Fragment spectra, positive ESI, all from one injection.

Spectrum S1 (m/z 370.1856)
229.1223:240 <C15H17O2+ loss of C3H11NO5>, 243.1378:254 <C16H19O2+ loss of C2H9NO5>, 261.1490:174 <C16H21O3+ loss of C2H7NO4>, 271.1332:274 <C17H19O3+ loss of CH9NO4>, 275.1278:220 <C16H19O4+ loss of C2H9NO3>, 289.1438:508 <C17H21O4+ loss of CH7NO3>, 293.1386:228 <C16H21O5+ loss of C2H7NO2>, 307.1543:407 <C17H23O5+ loss of CH5NO2>, 317.1386:589 <C18H21O5+ loss of 2 H2O + NH3>, 317.1748:179, 335.1122:235, 335.1493:999 <C18H23O6+ loss of H2O + NH3>, 353.1219:172, 353.1598:635 <C18H25O7+ loss of NH3>
Result: C18H28NO7+; most likely C18H24O7 as [M+NH4]+. No structure assigned. RT = 5.7 min

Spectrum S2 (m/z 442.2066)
283.1329:300 <C18H19O3+ loss of C3H13NO6>, 301.1432:336 <C18H21O4+ loss of C3H11NO5>, 315.1591:339 <C19H23O4+ loss of C2H9NO5>, 329.1385:410 <C19H21O5+ loss of C2H11NO4>, 343.1542:518 <C20H23O5+ loss of CH9NO4>, 347.1494:371 <C19H23O6+ loss of C2H9NO3>, 361.1272:306, 361.1645:627 <C20H25O6+ loss of CH7NO3>, 371.1487:328 <C21H23O6+ loss of H9NO3>, 379.1764:387 <C20H27O7+ loss of CH5NO2>, 389.1594:789 <C21H25O7+ loss of 2 H2O + NH3>, 407.1302:372, 407.1706:999 <C21H27O8+ loss of H2O + NH3>, 425.1886:410
Result: C21H32NO9+; most likely C21H28O9 as [M+NH4]+. No structure assigned. RT = 5.7 min

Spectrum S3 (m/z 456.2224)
315.1593:372 <C19H23O4+ loss of C3H11NO5>, 343.1549:419 <C20H23O5+ loss of C2H11NO4>, 357.1702:553 <C21H25O5+ loss of CH9NO4>, 361.1274:388, 361.1653:392 <C20H25O6+ loss of C2H9NO3>, 375.1428:651, 375.1813:606 <C21H27O6+ loss of CH7NO3>, 385.1646:451 <C22H25O6+ loss of H9NO3>, 393.1485:421, 403.1362:453, 403.1753:999 <C22H27O7+ loss of 2 H2O + NH3>, 421.1470:928, 421.1869:992 <C22H29O8+ loss of H2O + NH3>, 439.1476:402
Result: C22H34NO9+; most likely C22H30O9 as [M+NH4]+. No structure assigned. RT = 5.8 min

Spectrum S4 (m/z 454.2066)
227.1071:231 <C15H15O2+>, 295.1320:231, 313.1436:289 <C19H21O4+ loss of C3H11NO5>, 327.1596:359 <C20H23O4+ loss of C2H9NO5>, 341.1385:285 <C20H21O5+ loss of C2H11NO4>, 355.1538:456 <C21H23O5+ loss of CH9NO4>, 359.1489:353 <C20H23O6+ loss of C2H9NO3>, 373.1646:646 <C21H25O6+ loss of CH7NO3>, 383.1445:245, 391.1769:408 <C21H27O7+ loss of CH5NO2>, 401.1562:672, 401.1987:241, 419.1706:999 <C22H27O8+ loss of H2O + NH3>, 437.1833:543
Result: C22H32NO9+; most likely C22H28O9 as [M+NH4]+. No structure assigned. Class: Prenol lipids. RT = 5.8 min

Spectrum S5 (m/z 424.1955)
283.1330:192 <C18H19O3+ loss of C3H11NO5>, 297.1482:246 <C19H21O3+ loss of C2H9NO5>, 315.1591:256 <C19H23O4+ loss of C2H7NO4>, 325.1433:276 <C20H21O4+ loss of CH9NO4>, 329.1380:216, 343.1539:555 <C20H23O5+ loss of CH7NO3>, 343.1909:185, 361.1643:466 <C20H25O6+ loss of CH5NO2>, 371.1483:507, 371.1867:226, 389.1593:999 <C21H25O7+ loss of H2O + NH3>, 389.1975:245, 407.1707:662 <C21H27O8+ loss of NH3>, 424.1951:180 <C21H30NO8+ precursor>
Result: C21H30NO8+; most likely C21H26O8 as [M+NH4]+. No structure assigned. RT = 5.8 min

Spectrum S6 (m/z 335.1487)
157.1013:318 <C12H13+ loss of C6H10O6>, 159.1169:304 <C12H15+ loss of C6H8O6>, 187.1117:316 <C13H15O+ loss of C5H8O5>, 229.1219:444 <C15H17O2+ loss of C3H6O4>, 243.1376:516 <C16H19O2+ loss of C2H4O4>, 257.1199:309, 271.1330:580 <C17H19O3+ loss of CH2O2 + H2O>, 271.1690:308, 275.1287:308 <C16H19O4+ loss of C2H4O2>, 289.1442:558 <C17H21O4+ loss of CH2O2>, 299.1281:368 <C18H19O4+ loss of 2 H2O>, 317.1394:802 <C18H21O5+ loss of H2O>, 317.1756:390, 335.1497:999 <C18H23O6+ precursor>
Result: The ion is C18H23O6+. RT = 5.8 min

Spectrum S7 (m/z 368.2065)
241.1583:318 <C17H21O+ loss of C2H9NO5>, 259.1334:614 <C16H19O3+ loss of C3H11NO3>, 269.1540:306 <C18H21O2+ loss of CH9NO4>, 271.1697:400 <C18H23O2+ loss of CH7NO4>, 287.1283:462 <C17H19O4+ loss of C2H11NO2>, 287.1645:506 <C18H23O3+ loss of CH7NO3>, 305.1386:654 <C17H21O5+ loss of C2H9NO>, 315.1229:327, 315.1595:625 <C19H23O4+ loss of 2 H2O + NH3>, 333.1333:795, 333.1702:999 <C19H25O5+ loss of H2O + NH3>, 351.1438:974, 351.1812:530 <C19H27O6+ loss of NH3>, 368.2101:326 <C19H30NO6+ precursor>
Result: C19H30NO6+; most likely C19H26O6 as [M+NH4]+. No structure assigned. RT = 5.8 min

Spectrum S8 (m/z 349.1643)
157.1012:316 <C12H13+ loss of C7H12O6>, 171.1166:315 <C13H15+ loss of C6H10O6>, 173.0961:303 <C12H13O+ loss of C7H12O5>, 197.1323:302 <C15H17+ loss of C4H8O6>, 225.1279:334 <C16H17O+ loss of C3H8O5>, 229.1221:340 <C15H17O2+ loss of C4H8O4>, 243.1379:482 <C16H19O2+ loss of C3H6O4>, 257.1533:404 <C17H21O2+ loss of C2H4O4>, 271.1334:353 <C17H19O3+ loss of C2H6O3>, 285.1488:649 <C18H21O3+ loss of CH2O2 + H2O>, 303.1598:564 <C18H23O4+ loss of CH2O2>, 313.1436:440 <C19H21O4+ loss of 2 H2O>, 331.1551:831 <C19H23O5+ loss of H2O>, 349.1660:999 <C19H25O6+ precursor>
Result: The ion is C19H25O6+. RT = 5.9 min

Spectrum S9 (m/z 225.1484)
81.0705:47 <C6H9+ loss of C7H12O3>, 85.0290:999 <C4H5O2+ loss of C9H16O>, 107.0858:80 <C8H11+ loss of C5H10O3>, 109.0650:35, 121.1014:86 <C9H13+ loss of C4H8O3>, 123.1170:627 <C9H15+ loss of C4H6O3>, 125.0962:61 <C8H13O+ loss of C5H8O2>, 139.1117:47 <C9H15O+ loss of C4H6O2>, 149.0961:57 <C10H13O+ loss of C3H8O2>, 151.0753:105 <C9H11O2+ loss of C4H10O>, 165.0909:58 <C10H13O2+ loss of C3H8O>, 167.1066:66 <C10H15O2+ loss of C3H6O>, 207.1379:843 <C13H19O2+ loss of H2O>, 225.1483:243 <C13H21O3+ precursor>
Result: C13H21O3+; most likely C13H20O3 as [M+H]+. No structure assigned. RT = 5.9 min

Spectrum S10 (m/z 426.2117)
285.1488:278 <C18H21O3+ loss of C3H11NO5>, 299.1645:272 <C19H23O3+ loss of C2H9NO5>, 327.1595:417 <C20H23O4+ loss of CH9NO4>, 331.1545:253 <C19H23O5+ loss of C2H9NO3>, 345.1327:314, 345.1700:628 <C20H25O5+ loss of CH7NO3>, 355.1538:283 <C21H23O5+ loss of H9NO3>, 363.1433:307, 363.1811:308 <C20H27O6+ loss of CH5NO2>, 373.1646:652 <C21H25O6+ loss of 2 H2O + NH3>, 391.1365:390, 391.1757:999 <C21H27O7+ loss of H2O + NH3>, 409.1469:288, 409.1864:452 <C21H29O8+ loss of NH3>
Result: C21H32NO8+; most likely C21H28O8 as [M+NH4]+. No structure assigned. RT = 6.0 min

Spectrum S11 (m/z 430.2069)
89.0602:416 <C4H9O2+>, 289.1434:376 <C17H21O4+ loss of C3H11NO5>, 317.1385:459 <C18H21O5+ loss of C2H11NO4>, 331.1540:553 <C19H23O5+ loss of CH9NO4>, 335.1493:538 <C18H23O6+ loss of C2H9NO3>, 345.1335:376 <C19H21O6+ loss of CH11NO3>, 349.1650:698 <C19H25O6+ loss of CH7NO3>, 353.1600:327 <C18H25O7+ loss of C2H7NO2>, 363.1439:413 <C19H23O7+ loss of CH9NO2>, 367.1756:441 <C19H27O7+ loss of CH5NO2>, 377.1597:757 <C20H25O7+ loss of 2 H2O + NH3>, 381.1582:376, 395.1703:999 <C20H27O8+ loss of H2O + NH3>, 413.1863:360
Result: C20H32NO9+; most likely C20H28O9 as [M+NH4]+. No structure assigned. RT = 6.0 min

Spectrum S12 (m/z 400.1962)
245.1174:207, 259.1331:241 <C16H19O3+ loss of C3H11NO5>, 273.1483:244 <C17H21O3+ loss of C2H9NO5>, 287.1278:276 <C17H19O4+ loss of C2H11NO4>, 301.1433:403 <C18H21O4+ loss of CH9NO4>, 305.1381:314 <C17H21O5+ loss of C2H9NO3>, 319.1540:547 <C18H23O5+ loss of CH7NO3>, 329.1380:230, 333.1333:221 <C18H21O6+ loss of CH9NO2>, 337.1642:384, 347.1488:619 <C19H23O6+ loss of 2 H2O + NH3>, 351.1438:255 <C18H23O7+ loss of CH7NO>, 365.1593:999 <C19H25O7+ loss of H2O + NH3>, 383.1716:408 <C19H27O8+ loss of NH3>
Result: C19H30NO8+; most likely C19H26O8 as [M+NH4]+. No structure assigned. RT = 6.0 min

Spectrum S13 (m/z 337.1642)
159.1168:402 <C12H15+ loss of C6H10O6>, 171.1167:414 <C13H15+ loss of C5H10O6>, 185.1326:419 <C14H17+ loss of C4H8O6>, 213.1274:437 <C15H17O+ loss of C3H8O5>, 217.1221:422 <C14H17O2+ loss of C4H8O4>, 231.1376:566 <C15H19O2+ loss of C3H6O4>, 245.1537:471 <C16H21O2+ loss of C2H4O4>, 255.1381:507 <C17H19O2+ loss of CH6O4>, 259.1322:461, 273.1489:902 <C17H21O3+ loss of CH2O2 + H2O>, 291.1596:624 <C17H23O4+ loss of CH2O2>, 301.1434:622 <C18H21O4+ loss of 2 H2O>, 319.1546:999 <C18H23O5+ loss of H2O>, 337.1659:957 <C18H25O6+ precursor>
Result: The ion is C18H25O6+. RT = 6.1 min

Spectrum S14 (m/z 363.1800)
171.1168:396 <C13H15+ loss of C7H12O6>, 183.1170:391 <C14H15+ loss of C6H12O6>, 229.1223:411 <C15H17O2+ loss of C5H10O4>, 271.1331:395 <C17H19O3+ loss of C3H8O3>, 285.1490:485 <C18H21O3+ loss of C2H6O3>, 299.1285:393 <C18H19O4+ loss of C2H8O2>, 299.1645:717 <C19H23O3+ loss of CH2O2 + H2O>, 303.1594:394 <C18H23O4+ loss of C2H4O2>, 317.1385:436 <C18H21O5+ loss of C2H6O>, 317.1756:437 <C19H25O4+ loss of CH2O2>, 327.1597:615 <C20H23O4+ loss of 2 H2O>, 345.1330:466, 345.1706:982 <C20H25O5+ loss of H2O>, 363.1812:999 <C20H27O6+ precursor>
Result: The ion is C20H27O6+. RT = 6.1 min

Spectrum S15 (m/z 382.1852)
241.1222:177 <C16H17O2+ loss of C3H11NO5>, 255.1384:204 <C17H19O2+ loss of C2H9NO5>, 273.1490:216 <C17H21O3+ loss of C2H7NO4>, 283.1332:200 <C18H19O3+ loss of CH9NO4>, 287.1283:207 <C17H19O4+ loss of C2H9NO3>, 301.1437:541 <C18H21O4+ loss of CH7NO3>, 301.1799:192, 305.1387:182 <C17H21O5+ loss of C2H7NO2>, 319.1544:520 <C18H23O5+ loss of CH5NO2>, 329.1387:418 <C19H21O5+ loss of 2 H2O + NH3>, 329.1757:251, 347.1491:999 <C19H23O6+ loss of H2O + NH3>, 347.1864:299, 365.1599:817 <C19H25O7+ loss of NH3>
Result: C19H28NO7+; most likely C19H24O7 as [M+NH4]+. No structure assigned. RT = 6.1 min

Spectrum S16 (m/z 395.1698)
101.0601:736 <C5H9O2+>, 118.0866:663, 157.1013:500 <C12H13+>, 229.1224:629 <C15H17O2+ loss of C5H10O6>, 243.1375:564 <C16H19O2+ loss of C4H8O6>, 271.1332:625 <C17H19O3+ loss of C3H8O5>, 285.1489:643 <C18H21O3+ loss of C2H6O5>, 299.1285:515 <C18H19O4+ loss of C2H8O4>, 313.1436:612 <C19H21O4+ loss of CH6O4>, 317.1390:633 <C18H21O5+ loss of C2H6O3>, 331.1545:930 <C19H23O5+ loss of CH2O2 + H2O>, 359.1489:710 <C20H23O6+ loss of 2 H2O>, 377.1602:948 <C20H25O7+ loss of H2O>, 395.1703:999 <C20H27O8+ precursor>
Result: C20H27O8+; most likely C20H26O8 as [M+H]+. No structure assigned. RT = 6.1 min

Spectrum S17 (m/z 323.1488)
119.0857:449 <C9H11+>, 159.1168:466 <C12H15+ loss of C5H8O6>, 171.1167:451 <C13H15+ loss of C4H8O6>, 175.1117:421 <C12H15O+ loss of C5H8O5>, 217.1223:528 <C14H17O2+ loss of C3H6O4>, 231.1375:613 <C15H19O2+ loss of C2H4O4>, 245.1172:582 <C15H17O3+ loss of C2H6O3>, 259.1331:875 <C16H19O3+ loss of CH2O2 + H2O>, 277.1437:680 <C16H21O4+ loss of CH2O2>, 287.1276:510 <C17H19O4+ loss of 2 H2O>, 287.1640:493, 305.1384:999 <C17H21O5+ loss of H2O>, 305.1749:641, 323.1494:889 <C17H23O6+ precursor>
Result: The ion is C17H23O6+. RT = 6.1 min

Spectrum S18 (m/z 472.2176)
123.0805:323 <C8H11O+>, 299.1281:343, 313.1437:390 <C19H21O4+ loss of C3H13NO6>, 327.1597:326 <C20H23O4+ loss of C2H11NO6>, 331.1547:314 <C19H23O5+ loss of C3H11NO5>, 359.1489:496 <C20H23O6+ loss of C2H11NO4>, 373.1643:504 <C21H25O6+ loss of CH9NO4>, 377.1612:476 <C20H25O7+ loss of C2H9NO3>, 387.1416:314, 391.1768:732 <C21H27O7+ loss of CH7NO3>, 405.1530:379, 409.1901:379, 419.1666:724, 437.1815:999 <C22H29O9+ loss of H2O + NH3>
Result: The ion is C22H34NO10+. RT = 6.1 min

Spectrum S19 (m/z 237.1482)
93.0703:43 <C7H9+ loss of C7H12O3>, 109.0651:53 <C7H9O+ loss of C7H12O2>, 121.0649:58 <C8H9O+ loss of C6H12O2>, 131.0856:47 <C10H11+ loss of C4H10O3>, 135.0804:62 <C9H11O+ loss of C5H10O2>, 137.0597:58 <C8H9O2+ loss of C6H12O>, 139.0753:42 <C8H11O2+ loss of C6H10O>, 159.1168:285 <C12H15+ loss of C2H6O3>, 163.0752:98 <C10H11O2+ loss of C4H10O>, 173.1326:37 <C13H17+ loss of CH2O2 + H2O>, 177.1273:91 <C12H17O+ loss of C2H4O2>, 181.0858:154 <C10H13O3+ loss of C4H8>, 219.1376:99 <C14H19O2+ loss of H2O>, 237.1483:999 <C14H21O3+ precursor>
Result: C14H21O3+; most likely C14H20O3 as [M+H]+. No structure assigned. RT = 6.1 min

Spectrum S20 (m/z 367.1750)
173.0960:488 <C12H13O+ loss of C7H14O6>, 187.1114:511 <C13H15O+ loss of C6H12O6>, 229.1221:557 <C15H17O2+ loss of C4H10O5>, 243.1377:663 <C16H19O2+ loss of C3H8O5>, 257.1529:584, 271.1328:492 <C17H19O3+ loss of C2H8O4>, 285.1484:705 <C18H21O3+ loss of CH6O4>, 289.1431:504 <C17H21O4+ loss of C2H6O3>, 303.1589:999 <C18H23O4+ loss of CH2O2 + H2O>, 321.1698:507 <C18H25O5+ loss of CH2O2>, 331.1537:828, 349.1648:896 <C19H25O6+ loss of H2O>, 350.1653:573, 367.1756:526 <C19H27O7+ precursor>
Result: C19H27O7+; most likely C19H26O7 as [M+H]+. No structure assigned. RT = 6.1 min

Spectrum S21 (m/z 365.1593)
171.1169:503 <C13H15+ loss of C6H10O7>, 241.1221:567 <C16H17O2+ loss of C3H8O5>, 255.1378:518 <C17H19O2+ loss of C2H6O5>, 259.1331:478 <C16H19O3+ loss of C3H6O4>, 273.1482:476 <C17H21O3+ loss of C2H4O4>, 287.1281:502 <C17H19O4+ loss of C2H6O3>, 301.1434:862 <C18H21O4+ loss of CH2O2 + H2O>, 301.1795:460, 319.1541:636 <C18H23O5+ loss of CH2O2>, 329.1378:565, 329.1747:457, 347.1490:824 <C19H23O6+ loss of H2O>, 347.1861:515, 365.1602:999 <C19H25O7+ precursor>
Result: The ion is C19H25O7+. RT = 6.1 min

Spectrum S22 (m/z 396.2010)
255.1382:233 <C17H19O2+ loss of C3H11NO5>, 269.1540:286 <C18H21O2+ loss of C2H9NO5>, 287.1644:212 <C18H23O3+ loss of C2H7NO4>, 297.1490:335 <C19H21O3+ loss of CH9NO4>, 301.1437:237 <C18H21O4+ loss of C2H9NO3>, 315.1594:664 <C19H23O4+ loss of CH7NO3>, 319.1547:220 <C18H23O5+ loss of C2H7NO2>, 333.1333:207 <C18H21O6+ loss of C2H9NO>, 333.1703:563 <C19H25O5+ loss of CH5NO2>, 343.1544:506 <C20H23O5+ loss of 2 H2O + NH3>, 361.1273:334, 361.1652:999 <C20H25O6+ loss of H2O + NH3>, 379.1372:307, 379.1761:771 <C20H27O7+ loss of NH3>
Result: C20H30NO7+; most likely C20H26O7 as [M+NH4]+. No structure assigned. RT = 6.2 min

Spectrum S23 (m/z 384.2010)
243.1377:262 <C16H19O2+ loss of C3H11NO5>, 257.1540:281 <C17H21O2+ loss of C2H9NO5>, 271.1333:239 <C17H19O3+ loss of C2H11NO4>, 285.1487:353 <C18H21O3+ loss of CH9NO4>, 289.1436:266 <C17H21O4+ loss of C2H9NO3>, 303.1227:264 <C17H19O5+ loss of C2H11NO2>, 303.1594:658 <C18H23O4+ loss of CH7NO3>, 321.1334:296 <C17H21O6+ loss of C2H9NO>, 321.1702:369 <C18H25O5+ loss of CH5NO2>, 331.1541:626 <C19H23O5+ loss of 2 H2O + NH3>, 349.1272:403, 349.1650:999 <C19H25O6+ loss of H2O + NH3>, 367.1379:363, 367.1759:565 <C19H27O7+ loss of NH3>
Result: C19H30NO7+; most likely C19H26O7 as [M+NH4]+. No structure assigned. RT = 6.2 min

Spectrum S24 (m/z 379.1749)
171.1168:403 <C13H15+>, 199.1118:381 <C14H15O+ loss of C6H12O6>, 241.1218:408 <C16H17O2+ loss of C4H10O5>, 255.1382:462 <C17H19O2+ loss of C3H8O5>, 269.1538:515 <C18H21O2+ loss of C2H6O5>, 273.1485:387 <C17H21O3+ loss of C3H6O4>, 283.1331:381 <C18H19O3+ loss of C2H8O4>, 297.1487:482 <C19H21O3+ loss of CH6O4>, 301.1440:525 <C18H21O4+ loss of C2H6O3>, 315.1593:796 <C19H23O4+ loss of CH2O2 + H2O>, 333.1704:495 <C19H25O5+ loss of CH2O2>, 343.1542:668 <C20H23O5+ loss of 2 H2O>, 361.1647:892 <C20H25O6+ loss of H2O>, 379.1756:999 <C20H27O7+ precursor>
Result: The ion is C20H27O7+. RT = 6.2 min

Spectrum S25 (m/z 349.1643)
145.1013:332 <C11H13+>, 157.1012:344 <C12H13+ loss of C7H12O6>, 171.1166:317 <C13H15+ loss of C6H10O6>, 215.1070:324 <C14H15O2+ loss of C5H10O4>, 225.1272:325 <C16H17O+ loss of C3H8O5>, 229.1219:306 <C15H17O2+ loss of C4H8O4>, 243.1379:543 <C16H19O2+ loss of C3H6O4>, 257.1537:471 <C17H21O2+ loss of C2H4O4>, 271.1334:383 <C17H19O3+ loss of C2H6O3>, 285.1487:761 <C18H21O3+ loss of CH2O2 + H2O>, 303.1593:611 <C18H23O4+ loss of CH2O2>, 313.1434:466 <C19H21O4+ loss of 2 H2O>, 331.1543:862 <C19H23O5+ loss of H2O>, 349.1649:999 <C19H25O6+ precursor>
Result: The ion is C19H25O6+. RT = 6.2 min

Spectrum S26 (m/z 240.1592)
81.0705:25 <C6H9+ loss of C7H13NO3>, 95.0860:36 <C7H11+ loss of C6H11NO3>, 98.0969:34 <C6H12N+ loss of C7H10O3>, 100.0761:24 <C5H10NO+ loss of C8H12O2>, 124.1122:56 <C8H14N+ loss of C5H8O3>, 176.1432:40 <C12H18N+ loss of CH2O2 + H2O>, 178.1588:23 <C12H20N+ loss of CH2O3>, 194.1540:155 <C12H20NO+ loss of CH2O2>, 196.1696:80 <C12H22NO+ loss of CO2>, 204.1381:30 <C13H18NO+ loss of 2 H2O>, 212.1644:73 <C12H22NO2+ loss of CO>, 222.1487:198 <C13H20NO2+ loss of H2O>, 223.1329:39 <C13H19O3+ loss of NH3>, 240.1592:999 <C13H22NO3+ precursor>
Result: The ion is C13H22NO3+. RT = 6.2 min

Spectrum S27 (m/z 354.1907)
159.1167:185 <C12H15+ loss of C6H13NO6>, 231.1373:198, 245.1175:171 <C15H17O3+ loss of C3H11NO3>, 245.1532:242 <C16H21O2+ loss of C2H7NO4>, 255.1380:240 <C17H19O2+ loss of CH9NO4>, 259.1335:273 <C16H19O3+ loss of C2H9NO3>, 262.1073:209, 273.1490:477 <C17H21O3+ loss of CH7NO3>, 291.1594:489 <C17H23O4+ loss of CH5NO2>, 301.1436:400 <C18H21O4+ loss of 2 H2O + NH3>, 319.1534:989, 322.1291:271, 337.1275:250, 337.1649:999 <C18H25O6+ loss of NH3>
Result: C18H28NO6+; most likely C18H24O6 as [M+NH4]+. No structure assigned. RT = 6.2 min

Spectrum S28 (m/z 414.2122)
273.1485:289 <C17H21O3+ loss of C3H11NO5>, 287.1645:471 <C18H23O3+ loss of C2H9NO5>, 301.1435:359 <C18H21O4+ loss of C2H11NO4>, 315.1591:458 <C19H23O4+ loss of CH9NO4>, 319.1544:410 <C18H23O5+ loss of C2H9NO3>, 333.1699:667 <C19H25O5+ loss of CH7NO3>, 343.1540:288 <C20H23O5+ loss of H9NO3>, 347.1493:295 <C19H23O6+ loss of CH9NO2>, 351.1430:276, 351.1807:330 <C19H27O6+ loss of CH5NO2>, 361.1644:827 <C20H25O6+ loss of 2 H2O + NH3>, 379.1370:339, 379.1755:999 <C20H27O7+ loss of H2O + NH3>, 397.1862:338 <C20H29O8+ loss of NH3>
Result: C20H32NO8+; most likely C20H28O8 as [M+NH4]+. No structure assigned. RT = 6.3 min

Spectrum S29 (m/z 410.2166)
297.1486:315 <C19H21O3+ loss of C2H11NO4>, 301.1435:335 <C18H21O4+ loss of C3H11NO3>, 311.1645:440 <C20H23O3+ loss of CH9NO4>, 315.1593:332 <C19H23O4+ loss of C2H9NO3>, 329.1380:586, 329.1752:664 <C20H25O4+ loss of CH7NO3>, 347.1487:588 <C19H23O6+ loss of C2H9NO>, 347.1862:337 <C20H27O5+ loss of CH5NO2>, 357.1321:367, 357.1701:692 <C21H25O5+ loss of 2 H2O + NH3>, 375.1427:932, 375.1813:999 <C21H27O6+ loss of H2O + NH3>, 393.1537:797, 393.1921:580 <C21H29O7+ loss of NH3>
Result: C21H32NO7+; most likely C21H28O7 as [M+NH4]+. No structure assigned. RT = 6.4 min

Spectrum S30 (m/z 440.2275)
331.1541:339 <C19H23O5+ loss of C3H11NO3>, 341.1749:517 <C21H25O4+ loss of CH9NO4>, 345.1327:360, 345.1697:317 <C20H25O5+ loss of C2H9NO3>, 359.1476:513, 359.1856:681 <C21H27O5+ loss of CH7NO3>, 369.1695:386 <C22H25O5+ loss of H9NO3>, 377.1573:582, 387.1414:391, 387.1805:810 <C22H27O6+ loss of 2 H2O + NH3>, 405.1524:759, 405.1917:999 <C22H29O7+ loss of H2O + NH3>, 423.1546:528, 423.2036:413
Result: C22H34NO8+; most likely C22H30O8 as [M+NH4]+. No structure assigned. RT = 6.4 min

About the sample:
Source given for the study: environmental samples
Mass spectrometer: Q Exactive
Preparation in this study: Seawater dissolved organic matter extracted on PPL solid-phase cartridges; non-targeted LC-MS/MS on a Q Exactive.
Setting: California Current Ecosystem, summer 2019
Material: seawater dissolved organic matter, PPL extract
Extract: PPL solid-phase extraction
Study: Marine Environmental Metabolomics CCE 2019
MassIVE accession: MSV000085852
